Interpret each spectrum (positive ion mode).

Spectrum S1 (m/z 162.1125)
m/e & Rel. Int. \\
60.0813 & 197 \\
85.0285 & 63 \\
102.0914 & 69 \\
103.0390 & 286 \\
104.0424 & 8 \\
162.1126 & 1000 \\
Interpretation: The ion is C7H16NO3+. RT = 18 s.
Fragment ions: 162.1126 C7H16NO3+ (precursor) | 103.0390 C4H7O3+ | 102.0914 C5H12NO+ | 85.0285 C4H5O2+ | 60.0813 C3H10N+

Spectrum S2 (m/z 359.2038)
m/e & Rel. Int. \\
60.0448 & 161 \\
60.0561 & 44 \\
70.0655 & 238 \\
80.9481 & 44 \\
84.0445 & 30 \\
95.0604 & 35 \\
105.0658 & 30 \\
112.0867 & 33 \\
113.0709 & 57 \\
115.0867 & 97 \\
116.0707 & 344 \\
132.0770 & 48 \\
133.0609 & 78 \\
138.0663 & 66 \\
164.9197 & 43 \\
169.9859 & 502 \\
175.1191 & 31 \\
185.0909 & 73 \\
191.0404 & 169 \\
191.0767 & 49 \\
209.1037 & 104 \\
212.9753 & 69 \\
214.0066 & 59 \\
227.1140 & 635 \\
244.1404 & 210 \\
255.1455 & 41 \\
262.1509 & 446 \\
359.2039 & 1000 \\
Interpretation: Likely formula C14H26N6O5 ([M+H]+, ion C14H27N6O5+). RT = 19 s.
Fragment ions: 359.2039 C14H27N6O5+ (precursor) | 262.1509 C9H20N5O4+ | 255.1455 C11H19N4O3+ | 244.1404 C9H18N5O3+ | 227.1140 C9H15N4O3+ | 209.1037 C9H13N4O2+ | 191.0767 C5H11N4O4+ | 191.0404 C4H7N4O5+ | 185.0909 C6H11N5O2+• | 175.1191 C6H15N4O2+ | 138.0663 C6H8N3O+ | 133.0609 C4H9N2O3+ | 132.0770 C4H10N3O2+ | 116.0707 C5H10NO2+ | 115.0867 C5H11N2O+ | 113.0709 C5H9N2O+ | 112.0867 C5H10N3+ | 105.0658 C3H9N2O2+ | 95.0604 C5H7N2+ | 84.0445 C4H6NO+ | 70.0655 C4H8N+ | 60.0448 C2H6NO+
Candidates for C14H26N6O5 [M+H]+, with the chance of each: Ser-Arg-Pro, NC(N)=NCCCC(NC(=O)C(N)CO)C(=O)N1CCCC1C(=O)O, p=48% | none of these, p=52%

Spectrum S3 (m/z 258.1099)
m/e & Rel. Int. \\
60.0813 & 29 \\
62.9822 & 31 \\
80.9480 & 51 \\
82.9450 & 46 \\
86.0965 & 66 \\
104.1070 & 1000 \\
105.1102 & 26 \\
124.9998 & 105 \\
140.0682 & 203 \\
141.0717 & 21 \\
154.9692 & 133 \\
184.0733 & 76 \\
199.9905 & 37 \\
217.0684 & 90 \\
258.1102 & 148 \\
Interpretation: The ion is C8H21NO6P+. Class: Glycerophospholipids. RT = 19 s.
Fragment ions: 258.1102 C8H21NO6P+ (precursor) | 184.0733 C5H15NO4P+ | 124.9998 C2H6O4P+ | 104.1070 C5H14NO+ | 86.0965 C5H12N+

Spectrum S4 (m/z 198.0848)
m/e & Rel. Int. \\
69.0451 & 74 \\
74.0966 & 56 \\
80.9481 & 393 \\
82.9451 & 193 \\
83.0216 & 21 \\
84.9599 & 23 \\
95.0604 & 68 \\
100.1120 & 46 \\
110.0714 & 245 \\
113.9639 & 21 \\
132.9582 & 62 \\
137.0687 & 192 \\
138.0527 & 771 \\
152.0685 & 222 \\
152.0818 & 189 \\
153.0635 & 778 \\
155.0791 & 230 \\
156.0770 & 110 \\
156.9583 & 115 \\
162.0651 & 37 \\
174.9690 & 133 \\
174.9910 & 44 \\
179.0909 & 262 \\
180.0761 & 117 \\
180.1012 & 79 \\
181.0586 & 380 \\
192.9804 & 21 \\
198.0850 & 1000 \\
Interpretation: C6H13N3O3, seen as [M+Na]+; assigned to Citrulline, NC(=O)NCCCC(N)C(=O)O. Class: Carboxylic acids and derivatives. RT = 20 s.
Fragment ions: 198.0850 C6H13N3NaO3+ (precursor) | 181.0586 C6H10N2NaO3+ | 156.0770 C6H10N3O2+ | 155.0791 C5H12N2NaO2+ | 153.0635 C5H10N2NaO2+ | 138.0527 C5H9NNaO2+ | 137.0687 C5H10N2NaO+ | 110.0714 C5H8N3+ | 95.0604 C5H7N2+ | 74.0966 C4H12N+ | 69.0451 C3H5N2+
Candidates for C6H13N3O3 [M+Na]+, with the chance of each: Citrulline, NC(=O)NCCCC(N)C(=O)O, p=91% | none of these, p=9%

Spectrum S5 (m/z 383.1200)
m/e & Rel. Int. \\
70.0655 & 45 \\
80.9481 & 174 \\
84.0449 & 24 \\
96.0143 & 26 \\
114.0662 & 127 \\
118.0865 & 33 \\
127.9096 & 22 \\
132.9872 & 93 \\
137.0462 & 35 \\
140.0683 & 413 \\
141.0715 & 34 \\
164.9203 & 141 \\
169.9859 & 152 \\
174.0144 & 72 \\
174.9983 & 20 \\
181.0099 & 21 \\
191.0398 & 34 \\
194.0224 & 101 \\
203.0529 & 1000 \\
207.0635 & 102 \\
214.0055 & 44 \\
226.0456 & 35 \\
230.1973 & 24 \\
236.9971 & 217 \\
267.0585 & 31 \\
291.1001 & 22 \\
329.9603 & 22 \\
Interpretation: No confident match or formula. RT = 20 s

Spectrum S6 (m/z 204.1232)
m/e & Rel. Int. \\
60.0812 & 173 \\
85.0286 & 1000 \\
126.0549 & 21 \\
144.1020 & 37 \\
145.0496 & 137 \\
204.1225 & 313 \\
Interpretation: The ion is C9H18NO4+. RT = 21 s.
Fragment ions: 204.1225 C9H18NO4+ (precursor) | 145.0496 C6H9O4+ | 85.0286 C4H5O2+ | 60.0812 C3H10N+

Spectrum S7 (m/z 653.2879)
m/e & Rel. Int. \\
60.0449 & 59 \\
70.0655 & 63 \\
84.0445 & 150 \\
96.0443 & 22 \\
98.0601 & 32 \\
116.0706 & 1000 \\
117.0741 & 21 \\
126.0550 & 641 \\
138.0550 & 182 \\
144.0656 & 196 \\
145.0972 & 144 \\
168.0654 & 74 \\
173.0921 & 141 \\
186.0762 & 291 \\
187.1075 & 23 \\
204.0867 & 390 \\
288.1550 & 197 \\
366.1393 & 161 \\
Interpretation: Likely formula C26H44N4O15 ([M+H]+, ion C26H45N4O15+). Class: Polypeptides. RT = 21 s.
Fragment ions: 366.1393 C14H24NO10+ | 288.1550 C12H22N3O5+ | 204.0867 C8H14NO5+ | 186.0762 C8H12NO4+ | 173.0921 C7H13N2O3+ | 168.0654 C8H10NO3+ | 145.0972 C6H13N2O2+ | 144.0656 C6H10NO3+ | 138.0550 C7H8NO2+ | 126.0550 C6H8NO2+ | 116.0706 C5H10NO2+ | 84.0445 C4H6NO+ | 70.0655 C4H8N+ | 60.0449 C2H6NO+
Candidates for C26H44N4O15 [M+H]+, with the chance of each: CC(=O)NC1C(OC(C)C(N)C(=O)NC(C)C(=O)N2CCCC2C(=O)O)OC(CO)C(O)C1OC1OC(CO)C(O)C(O)C1O (in silico), p=18% | none of these, p=82%

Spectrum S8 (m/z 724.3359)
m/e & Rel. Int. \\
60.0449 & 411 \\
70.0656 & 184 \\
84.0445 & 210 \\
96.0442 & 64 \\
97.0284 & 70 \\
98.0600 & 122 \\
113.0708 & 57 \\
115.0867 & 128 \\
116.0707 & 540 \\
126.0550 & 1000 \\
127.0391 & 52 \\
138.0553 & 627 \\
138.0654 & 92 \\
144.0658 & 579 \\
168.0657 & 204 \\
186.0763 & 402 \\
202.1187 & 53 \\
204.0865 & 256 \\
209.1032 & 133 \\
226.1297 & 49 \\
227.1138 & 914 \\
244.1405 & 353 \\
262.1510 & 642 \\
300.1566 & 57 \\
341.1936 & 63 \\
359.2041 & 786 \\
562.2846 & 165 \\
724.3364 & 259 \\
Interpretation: Likely formula C28H49N7O15 ([M+H]+, ion C28H50N7O15+). RT = 22 s.
Fragment ions: 724.3364 C28H50N7O15+ (precursor) | 262.1510 C9H20N5O4+ | 244.1405 C9H18N5O3+ | 227.1138 C9H15N4O3+ | 226.1297 C9H16N5O2+ | 209.1032 C9H13N4O2+ | 204.0865 C8H14NO5+ | 202.1187 C8H16N3O3+ | 186.0763 C8H12NO4+ | 168.0657 C8H10NO3+ | 144.0658 C6H10NO3+ | 138.0654 C6H8N3O+ | 138.0553 C7H8NO2+ | 127.0391 C6H7O3+ | 126.0550 C6H8NO2+ | 116.0707 C5H10NO2+ | 115.0867 C5H11N2O+ | 113.0708 C5H9N2O+ | 98.0600 C5H8NO+ | 97.0284 C5H5O2+ | 96.0442 C5H6NO+ | 84.0445 C4H6NO+ | 70.0656 C4H8N+ | 60.0449 C2H6NO+

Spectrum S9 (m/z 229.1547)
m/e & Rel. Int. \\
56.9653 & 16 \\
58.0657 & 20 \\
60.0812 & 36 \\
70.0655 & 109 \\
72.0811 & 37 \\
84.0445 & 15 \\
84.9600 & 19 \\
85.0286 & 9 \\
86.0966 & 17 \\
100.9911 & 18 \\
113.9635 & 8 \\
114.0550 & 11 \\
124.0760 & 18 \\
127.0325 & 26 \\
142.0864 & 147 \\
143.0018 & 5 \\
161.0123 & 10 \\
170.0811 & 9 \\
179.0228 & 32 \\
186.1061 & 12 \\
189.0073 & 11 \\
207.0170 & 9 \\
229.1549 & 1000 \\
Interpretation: The ion is C11H21N2O3+. RT = 23 s.
Fragment ions: 229.1549 C11H21N2O3+ (precursor) | 170.0811 C8H12NO3+ | 142.0864 C7H12NO2+ | 124.0760 C7H10NO+ | 114.0550 C5H8NO2+ | 86.0966 C5H12N+ | 85.0286 C4H5O2+ | 84.0445 C4H6NO+ | 72.0811 C4H10N+ | 70.0655 C4H8N+ | 60.0812 C3H10N+ | 58.0657 C3H8N+
Candidates for C11H20N2O3 [M]+, with the chance of each: Tmap, CC(C(=O)N1CCCC1C(=O)[O-])[N+](C)(C)C, p=27% | none of these, p=73%

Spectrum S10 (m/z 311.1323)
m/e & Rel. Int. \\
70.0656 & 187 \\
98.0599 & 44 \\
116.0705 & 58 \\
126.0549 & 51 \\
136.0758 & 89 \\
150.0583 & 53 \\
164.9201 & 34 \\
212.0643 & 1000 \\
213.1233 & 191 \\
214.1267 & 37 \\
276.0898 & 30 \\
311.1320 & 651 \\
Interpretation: Likely formula C11H20N4O5 ([M+Na]+, ion C11H20N4NaO5+). RT = 24 s.
Fragment ions: 311.1320 C11H20N4NaO5+ (precursor) | 213.1233 C10H17N2O3+ | 212.0643 C6H11N3NaO4+ | 136.0758 C8H10NO+ | 126.0549 C6H8NO2+ | 116.0705 C5H10NO2+ | 98.0599 C5H8NO+ | 70.0656 C4H8N+

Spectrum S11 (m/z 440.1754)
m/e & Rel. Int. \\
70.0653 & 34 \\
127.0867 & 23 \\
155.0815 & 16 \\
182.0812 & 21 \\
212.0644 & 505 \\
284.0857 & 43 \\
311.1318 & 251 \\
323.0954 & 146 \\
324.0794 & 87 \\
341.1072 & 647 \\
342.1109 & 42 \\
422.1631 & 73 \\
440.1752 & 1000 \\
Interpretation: Likely formula C16H27N5O8 ([M+Na]+, ion C16H27N5NaO8+). RT = 25 s.
Fragment ions: 440.1752 C16H27N5NaO8+ (precursor) | 422.1631 C16H25N5NaO7+ | 341.1072 C11H18N4NaO7+ | 324.0794 C11H15N3NaO7+ | 323.0954 C11H16N4NaO6+ | 311.1318 C11H20N4NaO5+ | 284.0857 C9H15N3NaO6+ | 212.0644 C6H11N3NaO4+ | 70.0653 C4H8N+
Candidates for C16H27N5O8 [M+Na]+, with the chance of each: CC(C)C(NC(=O)CNC(=O)C(CC(N)=O)NC(=O)CCC(N)C(=O)O)C(=O)O (in silico), p=11% | none of these, p=89%

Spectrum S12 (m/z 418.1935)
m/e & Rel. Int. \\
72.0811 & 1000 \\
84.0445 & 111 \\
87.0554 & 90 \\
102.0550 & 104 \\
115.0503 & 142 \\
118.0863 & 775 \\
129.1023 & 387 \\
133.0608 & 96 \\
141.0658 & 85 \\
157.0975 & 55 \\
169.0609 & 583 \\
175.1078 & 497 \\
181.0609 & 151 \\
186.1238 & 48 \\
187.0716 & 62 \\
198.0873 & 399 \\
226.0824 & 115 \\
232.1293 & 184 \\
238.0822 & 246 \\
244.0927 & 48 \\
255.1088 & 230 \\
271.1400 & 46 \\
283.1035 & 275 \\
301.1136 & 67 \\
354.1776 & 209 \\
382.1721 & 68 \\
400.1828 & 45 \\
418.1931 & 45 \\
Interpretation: Likely formula C16H27N5O8 ([M+H]+, ion C16H28N5O8+). RT = 25 s.
Fragment ions: 418.1931 C16H28N5O8+ (precursor) | 400.1828 C16H26N5O7+ | 382.1721 C16H24N5O6+ | 354.1776 C15H24N5O5+ | 301.1136 C11H17N4O6+ | 283.1035 C11H15N4O5+ | 255.1088 C10H15N4O4+ | 244.0927 C9H14N3O5+ | 238.0822 C10H12N3O4+ | 232.1293 C9H18N3O4+ | 226.0824 C9H12N3O4+ | 198.0873 C8H12N3O3+ | 187.0716 C7H11N2O4+ | 186.1238 C8H16N3O2+ | 181.0609 C8H9N2O3+ | 175.1078 C7H15N2O3+ | 169.0609 C7H9N2O3+ | 157.0975 C7H13N2O2+ | 141.0658 C6H9N2O2+ | 133.0608 C4H9N2O3+ | 129.1023 C6H13N2O+ | 118.0863 C5H12NO2+ | 115.0503 C4H7N2O2+ | 102.0550 C4H8NO2+ | 87.0554 C3H7N2O+ | 84.0445 C4H6NO+ | 72.0811 C4H10N+
Candidates for C16H27N5O8 [M+H]+, with the chance of each: CC(C)C(NC(=O)CNC(=O)CNC(=O)CNC(=O)C(N)CCC(=O)O)C(=O)O (in silico), p=21% | none of these, p=79%

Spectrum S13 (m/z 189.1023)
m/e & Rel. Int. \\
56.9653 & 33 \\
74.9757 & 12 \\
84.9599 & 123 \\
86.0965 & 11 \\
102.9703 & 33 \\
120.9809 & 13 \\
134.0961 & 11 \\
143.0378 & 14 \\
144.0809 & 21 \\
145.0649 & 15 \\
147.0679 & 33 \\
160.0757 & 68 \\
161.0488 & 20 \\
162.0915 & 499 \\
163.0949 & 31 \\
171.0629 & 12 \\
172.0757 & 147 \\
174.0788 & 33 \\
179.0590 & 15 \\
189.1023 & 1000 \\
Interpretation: The ion is C11H13N2O+. RT = 25 s.
Fragment ions: 189.1023 C11H13N2O+ (precursor) | 172.0757 C11H10NO+ | 162.0915 C10H12NO+ | 160.0757 C10H10NO+ | 144.0809 C10H10N+

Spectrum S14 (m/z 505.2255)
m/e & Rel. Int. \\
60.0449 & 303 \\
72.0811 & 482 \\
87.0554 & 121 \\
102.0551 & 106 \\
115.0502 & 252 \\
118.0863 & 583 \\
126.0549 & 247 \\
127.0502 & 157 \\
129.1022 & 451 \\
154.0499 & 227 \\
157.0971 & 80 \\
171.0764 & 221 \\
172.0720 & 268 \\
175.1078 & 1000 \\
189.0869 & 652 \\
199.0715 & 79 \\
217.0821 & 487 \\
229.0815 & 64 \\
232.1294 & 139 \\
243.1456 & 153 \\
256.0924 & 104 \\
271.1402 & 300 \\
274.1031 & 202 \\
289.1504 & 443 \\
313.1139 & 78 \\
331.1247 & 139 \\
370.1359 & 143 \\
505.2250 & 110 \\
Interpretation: Likely formula C19H32N6O10 ([M+H]+, ion C19H33N6O10+). Class: Polypeptides. RT = 26 s.
Fragment ions: 505.2250 C19H33N6O10+ (precursor) | 370.1359 C14H20N5O7+ | 331.1247 C12H19N4O7+ | 289.1504 C11H21N4O5+ | 274.1031 C10H16N3O6+ | 271.1402 C11H19N4O4+ | 256.0924 C10H14N3O5+ | 243.1456 C10H19N4O3+ | 232.1294 C9H18N3O4+ | 229.0815 C9H13N2O5+ | 217.0821 C8H13N2O5+ | 199.0715 C8H11N2O4+ | 189.0869 C7H13N2O4+ | 175.1078 C7H15N2O3+ | 172.0720 C6H10N3O3+ | 171.0764 C7H11N2O3+ | 157.0971 C7H13N2O2+ | 154.0499 C7H8NO3+ | 129.1022 C6H13N2O+ | 127.0502 C5H7N2O2+ | 126.0549 C6H8NO2+ | 118.0863 C5H12NO2+ | 115.0502 C4H7N2O2+ | 102.0551 C4H8NO2+ | 87.0554 C3H7N2O+ | 72.0811 C4H10N+ | 60.0449 C2H6NO+
Candidates for C19H32N6O10 [M+H]+, with the chance of each: CC(C)C(NC(=O)CNC(=O)CNC(=O)CNC(=O)C(CCC(=O)O)NC(=O)C(N)CO)C(=O)O (in silico), p=19% | none of these, p=81%

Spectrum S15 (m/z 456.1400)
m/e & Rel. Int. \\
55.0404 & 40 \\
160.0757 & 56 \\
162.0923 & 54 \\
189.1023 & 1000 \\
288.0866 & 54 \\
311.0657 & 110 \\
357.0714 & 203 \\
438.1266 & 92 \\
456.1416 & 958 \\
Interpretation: Best formula C21H16F3N7O2 as [M+H]+; not identified further. RT = 26 s.
Fragment ions: 456.1416 C21H17F3N7O2+ (precursor) | 438.1266 C21H15F3N7O+ | 357.0714 C16H8F3N6O+ | 311.0657 C17H8F3N3+• | 189.1023 C11H13N2O+ | 160.0757 C10H10NO+

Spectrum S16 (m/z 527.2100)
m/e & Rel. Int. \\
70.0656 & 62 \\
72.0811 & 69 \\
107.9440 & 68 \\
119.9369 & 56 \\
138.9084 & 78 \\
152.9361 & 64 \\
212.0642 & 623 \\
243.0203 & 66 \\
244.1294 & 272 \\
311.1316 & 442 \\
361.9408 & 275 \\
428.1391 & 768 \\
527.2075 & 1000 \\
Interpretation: Likely formula C19H32N6O10 ([M+Na]+, ion C19H32N6NaO10+). RT = 29 s.
Fragment ions: 527.2075 C19H32N6NaO10+ (precursor) | 428.1391 C14H23N5NaO9+ | 244.1294 C10H18N3O4+ | 212.0642 C6H11N3NaO4+ | 72.0811 C4H10N+ | 70.0656 C4H8N+

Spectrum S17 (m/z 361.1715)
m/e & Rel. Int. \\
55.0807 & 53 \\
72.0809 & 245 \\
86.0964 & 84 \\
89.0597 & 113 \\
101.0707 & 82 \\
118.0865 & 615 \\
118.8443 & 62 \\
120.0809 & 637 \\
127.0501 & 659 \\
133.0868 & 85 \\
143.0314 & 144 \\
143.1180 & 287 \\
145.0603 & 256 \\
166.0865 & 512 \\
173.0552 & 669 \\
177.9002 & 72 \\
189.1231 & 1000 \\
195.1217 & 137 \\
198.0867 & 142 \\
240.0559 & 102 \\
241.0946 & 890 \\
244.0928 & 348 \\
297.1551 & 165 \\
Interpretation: Likely formula C14H24N4O7 ([M+H]+, ion C14H25N4O7+). RT = 29 s.
Fragment ions: 297.1551 C13H21N4O4+ | 244.0928 C9H14N3O5+ | 241.0946 C11H15NO5+• | 198.0867 C8H12N3O3+ | 189.1231 C8H17N2O3+ | 173.0552 C6H9N2O4+ | 166.0865 C9H12NO2+ | 145.0603 C5H9N2O3+ | 143.1180 C7H15N2O+ | 133.0868 C6H13O3+ | 127.0501 C5H7N2O2+ | 120.0809 C8H10N+ | 118.0865 C5H12NO2+ | 101.0707 C4H9N2O+ | 89.0597 C4H9O2+ | 86.0964 C5H12N+ | 72.0809 C4H10N+
Candidates for C14H24N4O7 [M+H]+, with the chance of each: CC(NC(=O)C(CC(=O)O)NC(=O)CN)C(=O)NC(C(=O)O)C(C)C (in silico), p=19% | none of these, p=81%

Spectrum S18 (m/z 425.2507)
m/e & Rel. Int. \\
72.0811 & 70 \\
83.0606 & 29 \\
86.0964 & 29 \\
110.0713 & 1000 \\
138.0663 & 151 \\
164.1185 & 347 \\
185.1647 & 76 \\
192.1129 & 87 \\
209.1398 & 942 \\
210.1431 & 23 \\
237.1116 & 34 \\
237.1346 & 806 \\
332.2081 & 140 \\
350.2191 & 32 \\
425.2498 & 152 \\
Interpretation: Likely formula C19H32N6O5 ([M+H]+, ion C19H33N6O5+). RT = 33 s.
Fragment ions: 425.2498 C19H33N6O5+ (precursor) | 332.2081 C17H26N5O2+ | 237.1346 C11H17N4O2+ | 209.1398 C10H17N4O+ | 192.1129 C10H14N3O+ | 185.1647 C10H21N2O+ | 164.1185 C9H14N3+ | 138.0663 C6H8N3O+ | 110.0713 C5H8N3+ | 72.0811 C4H10N+
Candidates for C19H32N6O5 [M+H]+, with the chance of each: CC(C)CC(NC(=O)C(NC(=O)C(N)Cc1cnc[nH]1)C(C)C)C(=O)NCC(=O)O (in silico), p=14% | CCC(C)C(NC(=O)C(NC(=O)C(N)Cc1cnc[nH]1)C(C)C)C(=O)NCC(=O)O (in silico), p=5% | none of these, p=81%

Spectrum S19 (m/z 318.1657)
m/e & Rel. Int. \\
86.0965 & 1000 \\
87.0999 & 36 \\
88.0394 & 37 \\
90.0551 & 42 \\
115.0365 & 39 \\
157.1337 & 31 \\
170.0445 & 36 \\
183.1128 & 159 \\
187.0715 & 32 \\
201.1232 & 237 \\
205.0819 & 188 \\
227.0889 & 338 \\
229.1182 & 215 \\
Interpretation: Likely formula C13H23N3O6 ([M+H]+, ion C13H24N3O6+). Class: Polypeptides. RT = 34 s.
Fragment ions: 229.1182 C10H17N2O4+ | 205.0819 C7H13N2O5+ | 201.1232 C9H17N2O3+ | 183.1128 C9H15N2O2+ | 90.0551 C3H8NO2+ | 86.0965 C5H12N+
Candidates for C13H23N3O6 [M+H]+, with the chance of each: Ile-Asp-Ala, CCC(C)C(N)C(=O)NC(CC(=O)O)C(=O)NC(C)C(=O)O, p=43% | Leu-Asp-Ala, CC(C)CC(N)C(=O)NC(CC(=O)O)C(=O)NC(C)C(=O)O, p=9% | none of these, p=48%

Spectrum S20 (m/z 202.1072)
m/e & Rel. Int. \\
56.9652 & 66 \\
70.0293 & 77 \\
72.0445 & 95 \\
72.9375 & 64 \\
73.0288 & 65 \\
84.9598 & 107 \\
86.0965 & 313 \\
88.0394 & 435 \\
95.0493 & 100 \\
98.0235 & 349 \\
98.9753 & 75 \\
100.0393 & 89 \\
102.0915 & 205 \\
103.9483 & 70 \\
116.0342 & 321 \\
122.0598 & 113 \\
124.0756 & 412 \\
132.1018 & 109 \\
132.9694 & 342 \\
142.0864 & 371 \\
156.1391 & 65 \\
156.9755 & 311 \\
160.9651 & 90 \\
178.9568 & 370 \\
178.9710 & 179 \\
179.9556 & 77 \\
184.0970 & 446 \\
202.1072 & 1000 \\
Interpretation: The ion is C9H16NO4+. RT = 35 s.
Fragment ions: 202.1072 C9H16NO4+ (precursor) | 184.0970 C9H14NO3+ | 142.0864 C7H12NO2+ | 132.1018 C6H14NO2+ | 124.0756 C7H10NO+ | 122.0598 C7H8NO+ | 116.0342 C4H6NO3+ | 102.0915 C5H12NO+ | 100.0393 C4H6NO2+ | 98.0235 C4H4NO2+ | 95.0493 C6H7O+ | 88.0394 C3H6NO2+ | 86.0965 C5H12N+ | 73.0288 C3H5O2+ | 72.0445 C3H6NO+ | 70.0293 C3H4NO+

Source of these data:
Source: Mus musculus
MS platform: Q Exactive
Preparation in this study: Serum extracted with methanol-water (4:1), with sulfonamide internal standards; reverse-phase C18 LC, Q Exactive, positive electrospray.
Sample: health: healthy; material: serum; treatment: control (no sleep deprivation); extract: methanol-water (4:1); strain: C57BL/6N; method: C18 reverse phase, positive mode, Q Exactive
Study: ONR Primary - plasma
